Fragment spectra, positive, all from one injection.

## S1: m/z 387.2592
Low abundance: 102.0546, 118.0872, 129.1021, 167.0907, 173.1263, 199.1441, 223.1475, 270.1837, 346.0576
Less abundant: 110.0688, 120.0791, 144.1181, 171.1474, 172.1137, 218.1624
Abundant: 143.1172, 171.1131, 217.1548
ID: C18H35N4O5+; most likely C18H34N4O5 as [M+H]+. No structure assigned. Class: Polypeptides. RT 2.8 min.
Peak formulas, by exact mass: 102.0546: C4H8NO2+; 129.1021: C6H13N2O+; 143.1172: C7H15N2O+; 167.0907: C6H15O5+; 171.1131: C8H15N2O2+; 199.1441: C10H19N2O2+; 217.1548: C10H21N2O3+
Chance of each structure for C18H34N4O5 [M+H]+: CC(N)C(=O)NC(C(=O)NC(C(=O)NC(C(=O)O)C(C)C)C(C)C)C(C)C (in silico) (16%); other (84%)

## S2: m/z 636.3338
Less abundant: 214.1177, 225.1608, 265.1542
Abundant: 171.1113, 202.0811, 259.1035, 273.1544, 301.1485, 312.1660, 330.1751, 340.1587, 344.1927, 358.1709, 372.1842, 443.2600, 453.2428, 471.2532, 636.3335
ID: C29H46N7O9+; most likely C29H45N7O9 as [M+H]+. No structure assigned. Class: Polypeptides. RT 3.9 min.
Peak formulas, by exact mass: 171.1113: C8H15N2O2+; 202.0811: C7H12N3O4+; 214.1177: C9H16N3O3+; 259.1035: C9H15N4O5+; 265.1542: C14H21N2O3+; 273.1544: C11H21N4O4+; 344.1927: C14H26N5O5+; 358.1709: C14H24N5O6+; 453.2428: C20H33N6O6+; 471.2532: C20H35N6O7+; 636.3335: C29H46N7O9+ (precursor)

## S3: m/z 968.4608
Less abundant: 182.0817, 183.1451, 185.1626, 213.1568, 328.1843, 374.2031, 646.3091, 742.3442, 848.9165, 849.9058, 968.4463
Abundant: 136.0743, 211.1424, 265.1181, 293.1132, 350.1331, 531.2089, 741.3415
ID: No annotation. RT 4.3 min.

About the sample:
Species: Mus musculus
MS platform: maXis
Preparation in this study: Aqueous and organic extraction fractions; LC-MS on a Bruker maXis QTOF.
Extract: aqueous
Title: Mouse dataset
Accession: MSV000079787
